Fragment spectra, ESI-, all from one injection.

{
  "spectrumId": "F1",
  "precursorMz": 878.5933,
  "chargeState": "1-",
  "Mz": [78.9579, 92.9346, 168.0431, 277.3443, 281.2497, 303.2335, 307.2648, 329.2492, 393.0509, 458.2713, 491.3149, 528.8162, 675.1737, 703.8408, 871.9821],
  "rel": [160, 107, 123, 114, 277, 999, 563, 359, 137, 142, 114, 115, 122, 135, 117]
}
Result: Ion C49H85NO10P-, likely [M+HCOO]- of C48H84NO8P; structure open. Likely class: Glycerophospholipids. Confidence 0.94. Retention time: 588 s.
Peak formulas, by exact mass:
  168.0431 C4H11NO4P-
  281.2497 C18H33O2-
  303.2335 C20H31O2-
  307.2648 C20H35O2-
  329.2492 C22H33O2-
  458.2713 C30H36NO3-
  491.3149 C25H48O7P-

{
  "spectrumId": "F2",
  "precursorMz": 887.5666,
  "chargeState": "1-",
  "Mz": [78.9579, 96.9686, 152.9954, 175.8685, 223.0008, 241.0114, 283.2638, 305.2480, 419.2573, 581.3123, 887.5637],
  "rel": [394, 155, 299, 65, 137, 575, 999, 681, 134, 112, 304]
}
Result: Head-group and chain ions give phosphatidylinositol: PI 18:0_20:3, C47H85O13P, [M-H]-. Retention time: 610 s.
Peak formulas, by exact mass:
  419.2573 C21H40O6P-
  581.3123 C27H50O11P-
  887.5637 C47H84O13P- (precursor)

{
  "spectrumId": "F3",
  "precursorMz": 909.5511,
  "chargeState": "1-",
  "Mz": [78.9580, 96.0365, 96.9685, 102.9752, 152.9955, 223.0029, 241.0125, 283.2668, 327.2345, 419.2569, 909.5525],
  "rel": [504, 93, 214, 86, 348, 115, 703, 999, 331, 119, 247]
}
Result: Fragments are those of a phosphatidylinositol. Mass fits PI 18:0_22:6, C49H83O13P, as [M-H]-. Chain lengths come from the fragments; sn-positions and double-bond positions are open. Retention time: 575 s.
Peak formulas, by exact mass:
  152.9955 C3H6O5P-
  223.0029 C6H8O7P-
  241.0125 C6H10O8P-
  327.2345 C22H31O2-
  419.2569 C21H40O6P-
  909.5525 C49H82O13P- (precursor)

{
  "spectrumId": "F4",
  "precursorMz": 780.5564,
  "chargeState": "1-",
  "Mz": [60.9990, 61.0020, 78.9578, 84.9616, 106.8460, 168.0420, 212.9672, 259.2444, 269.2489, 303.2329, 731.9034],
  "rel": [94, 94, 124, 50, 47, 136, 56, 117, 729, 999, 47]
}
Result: Composition C44H79NO8P-; not identified further. This ion alone may not settle the call. Confidence 0.97. Retention time: 605 s.
Peak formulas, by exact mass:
  259.2444 C19H31-
  269.2489 C17H33O2-
  303.2329 C20H31O2-

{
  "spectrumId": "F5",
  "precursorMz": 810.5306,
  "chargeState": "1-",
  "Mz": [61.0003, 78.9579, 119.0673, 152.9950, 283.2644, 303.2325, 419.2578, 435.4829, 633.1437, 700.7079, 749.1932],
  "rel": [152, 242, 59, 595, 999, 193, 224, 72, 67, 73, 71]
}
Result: Composition C44H77NO10P-; not identified further. Confidence 0.96. Retention time: 609 s.
Peak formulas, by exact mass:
  283.2644 C18H35O2-
  419.2578 C21H40O6P-

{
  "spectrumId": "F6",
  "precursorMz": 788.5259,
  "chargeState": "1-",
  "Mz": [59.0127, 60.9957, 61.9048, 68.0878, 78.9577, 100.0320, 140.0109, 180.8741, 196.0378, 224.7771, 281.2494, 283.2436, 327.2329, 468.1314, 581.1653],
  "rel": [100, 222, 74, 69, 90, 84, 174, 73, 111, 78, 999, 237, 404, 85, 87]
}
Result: phosphatidylethanolamine; PE 18:1_22:6; C45H76NO8P; [M-H]-. Double-bond positions are not determined. Retention time: 581 s.
Peak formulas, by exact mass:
  196.0378 C5H11NO5P-
  281.2494 C18H33O2-
  283.2436 C21H31-

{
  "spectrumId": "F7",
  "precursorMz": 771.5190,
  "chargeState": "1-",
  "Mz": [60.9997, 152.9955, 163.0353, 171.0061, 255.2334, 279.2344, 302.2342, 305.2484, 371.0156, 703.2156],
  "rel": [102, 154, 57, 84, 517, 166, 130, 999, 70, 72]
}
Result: Head-group and chain ions give phosphatidylglycerol (or its isomer BMP): PG 16:0_20:3, C42H77O10P, [M-H]-. Retention time: 573 s.
Peak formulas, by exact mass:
  152.9955 C3H6O5P-
  171.0061 C3H8O6P-
  255.2334 C16H31O2-
  279.2344 C18H31O2-

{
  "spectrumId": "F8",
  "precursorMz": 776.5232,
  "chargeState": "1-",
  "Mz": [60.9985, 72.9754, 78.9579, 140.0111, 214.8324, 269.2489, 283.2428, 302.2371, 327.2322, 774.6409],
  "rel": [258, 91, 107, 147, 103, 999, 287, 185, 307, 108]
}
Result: Lipid: PE 17:0_22:6 (C44H76NO8P, [M-H]-). Chain lengths come from the fragments; sn-positions and double-bond positions are open. Retention time: 604 s.
Peak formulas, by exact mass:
  140.0111 C6H4O4-•
  269.2489 C17H33O2-
  327.2322 C15H36O5P-

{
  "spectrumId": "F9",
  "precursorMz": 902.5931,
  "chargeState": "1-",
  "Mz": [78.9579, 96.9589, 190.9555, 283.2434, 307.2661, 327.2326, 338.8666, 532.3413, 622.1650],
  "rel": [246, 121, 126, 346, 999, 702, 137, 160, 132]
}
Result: Ion C51H85NO10P-, likely [M+HCOO]- of C50H84NO8P; structure open. Confidence 0.92. Retention time: 575 s.
Peak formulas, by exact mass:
  283.2434 C21H31-
  307.2661 C20H35O2-
  327.2326 C15H36O5P-
  532.3413 C27H51NO7P-

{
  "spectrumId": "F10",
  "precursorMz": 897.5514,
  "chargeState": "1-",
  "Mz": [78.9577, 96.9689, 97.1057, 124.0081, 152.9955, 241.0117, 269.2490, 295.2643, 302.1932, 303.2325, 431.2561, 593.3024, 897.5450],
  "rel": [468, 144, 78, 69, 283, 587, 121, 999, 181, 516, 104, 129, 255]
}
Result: [M-H]- of PI 19:1_20:4, C48H83O13P (rule-based lipid annotation). Chain lengths come from the fragments; sn-positions and double-bond positions are open. Retention time: 572 s.
Peak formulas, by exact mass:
  152.9955 C3H6O5P-
  269.2490 C17H33O2-
  295.2643 C19H35O2-
  897.5450 C48H82O13P- (precursor)

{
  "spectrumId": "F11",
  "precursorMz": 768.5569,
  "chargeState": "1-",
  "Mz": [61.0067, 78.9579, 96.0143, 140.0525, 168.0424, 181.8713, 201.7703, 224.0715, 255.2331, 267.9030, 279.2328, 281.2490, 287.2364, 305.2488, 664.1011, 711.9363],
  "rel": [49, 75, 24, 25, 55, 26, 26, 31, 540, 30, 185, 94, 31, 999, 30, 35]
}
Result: Ion C43H79NO8P-, likely [M-H]- of C43H80NO8P; structure open. Likely class: Glycerophospholipids. Confidence 0.96. Retention time: 603 s.
Candidates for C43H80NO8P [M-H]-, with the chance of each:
  PE-NMe2(16:0/20:3(5Z,8Z,11Z)), CCCCCCCCC=CCC=CCC=CCCCC(=O)OC(COC(=O)CCCCCCCCCCCCCCC)COP(=O)(O)OCCN(C)C: 0.28
  PE-NMe2(20:3(8Z,11Z,14Z)/16:0), CCCCCC=CCC=CCC=CCCCCCCC(=O)OCC(COP(=O)(O)OCCN(C)C)OC(=O)CCCCCCCCCCCCCCC: 0.12
  PE-NMe2(18:3(6Z,9Z,12Z)/18:0), CCCCCC=CCC=CCC=CCCCCC(=O)OCC(COP(=O)(O)OCCN(C)C)OC(=O)CCCCCCCCCCCCCCCCC: 0.04
  other: 0.56
Peak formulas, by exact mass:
  255.2331 C16H31O2-
  281.2490 C18H33O2-
  305.2488 C20H33O2-

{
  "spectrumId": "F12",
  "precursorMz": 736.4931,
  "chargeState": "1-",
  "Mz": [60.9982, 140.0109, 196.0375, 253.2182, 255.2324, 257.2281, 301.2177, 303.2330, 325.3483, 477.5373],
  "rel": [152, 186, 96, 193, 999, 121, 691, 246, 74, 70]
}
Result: Lipid: PE 16:0_20:5 (C41H72NO8P, [M-H]-). Retention time: 572 s.
Peak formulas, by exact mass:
  253.2182 C16H29O2-
  257.2281 C19H29-
  301.2177 C20H29O2-
  303.2330 C20H31O2-
  325.3483 C22H45O-

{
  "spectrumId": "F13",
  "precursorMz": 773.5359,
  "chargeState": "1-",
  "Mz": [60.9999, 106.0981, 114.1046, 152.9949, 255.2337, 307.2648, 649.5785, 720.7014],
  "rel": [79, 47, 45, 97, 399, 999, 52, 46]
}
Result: Ion C42H78O10P-, likely [M-H]- of C42H79O10P; structure open. Likely class: Glycerophospholipids. Confidence 0.97. Retention time: 601 s.
Peak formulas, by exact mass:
  255.2337 C16H31O2-
  307.2648 C20H35O2-
  649.5785 C41H77O5-

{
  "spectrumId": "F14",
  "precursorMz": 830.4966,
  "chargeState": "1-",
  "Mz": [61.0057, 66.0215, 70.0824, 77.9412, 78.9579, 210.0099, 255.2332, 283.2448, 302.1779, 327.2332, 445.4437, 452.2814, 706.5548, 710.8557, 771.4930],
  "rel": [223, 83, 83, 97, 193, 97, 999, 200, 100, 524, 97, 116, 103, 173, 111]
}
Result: [M-H+HCOONa]- of PE 38:6, C43H74NO8P. This ion alone may not settle the call. Confidence 0.91. Retention time: 577 s.
Peak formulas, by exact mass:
  255.2332 C16H31O2-
  283.2448 C21H31-
  302.1779 C18H24NO3-
  327.2332 C22H31O2-
  445.4437 C31H57O-

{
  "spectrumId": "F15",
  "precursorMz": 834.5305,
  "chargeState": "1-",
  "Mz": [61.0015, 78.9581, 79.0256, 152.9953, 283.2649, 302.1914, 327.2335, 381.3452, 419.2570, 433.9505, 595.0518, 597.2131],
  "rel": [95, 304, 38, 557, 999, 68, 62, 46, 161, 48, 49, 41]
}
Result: Composition C46H77NO10P-; not identified further. Likely class: Glycerophospholipids. This ion alone may not settle the call. Confidence 0.92. Retention time: 596 s.
Peak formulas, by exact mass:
  283.2649 C18H35O2-
  327.2335 C22H31O2-
  419.2570 C21H40O6P-

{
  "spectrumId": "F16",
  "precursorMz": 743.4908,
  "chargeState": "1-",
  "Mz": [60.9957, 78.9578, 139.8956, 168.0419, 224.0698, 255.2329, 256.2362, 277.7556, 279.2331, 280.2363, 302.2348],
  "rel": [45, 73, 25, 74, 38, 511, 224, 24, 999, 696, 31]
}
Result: Composition C40H72O10P-; not identified further. Likely class: Glycerophospholipids. Confidence 0.97. Retention time: 590 s.
Peak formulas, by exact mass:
  255.2329 C16H31O2-
  279.2331 C18H31O2-

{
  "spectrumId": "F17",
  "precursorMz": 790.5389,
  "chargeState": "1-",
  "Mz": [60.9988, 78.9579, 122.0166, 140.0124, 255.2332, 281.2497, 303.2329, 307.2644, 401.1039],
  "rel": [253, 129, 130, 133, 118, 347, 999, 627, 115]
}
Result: Lipid: PE 20:2_20:4 (C45H78NO8P, [M-H]-). Chain lengths come from the fragments; sn-positions and double-bond positions are open. Retention time: 604 s.
Peak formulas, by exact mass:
  140.0124 C2H7NO4P-
  255.2332 C16H31O2-
  281.2497 C18H33O2-
  303.2329 C20H31O2-
  307.2644 C20H35O2-

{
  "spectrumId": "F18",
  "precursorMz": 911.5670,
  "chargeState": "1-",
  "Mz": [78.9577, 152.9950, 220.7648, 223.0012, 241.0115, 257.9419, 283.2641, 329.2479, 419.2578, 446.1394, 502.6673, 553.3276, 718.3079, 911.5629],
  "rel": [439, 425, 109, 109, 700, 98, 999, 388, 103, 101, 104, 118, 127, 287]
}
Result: Level 3: PI 18:0_22:5 | C49H85O13P | [M-H]-. Retention time: 609 s.
Peak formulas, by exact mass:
  223.0012 C6H8O7P-
  419.2578 C21H40O6P-
  446.1394 C26H22O7-•
  911.5629 C49H84O13P- (precursor)

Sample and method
Source: Mus musculus
Acquired on: Thermo Q Exactive HF-X Orbitrap
Method: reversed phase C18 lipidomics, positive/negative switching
Material: liver
Genotype: wild type
Extract: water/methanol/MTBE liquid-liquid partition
Strain: C57BL/6J
Sample: chromatography: Reversed phase; Acquity BEH C18 (100 x 2.1mm, 1.7um)
Data set: p53 K316P mutation results in increased liver triglyceride levels and increased rates of de novo lipogenesis.
Repository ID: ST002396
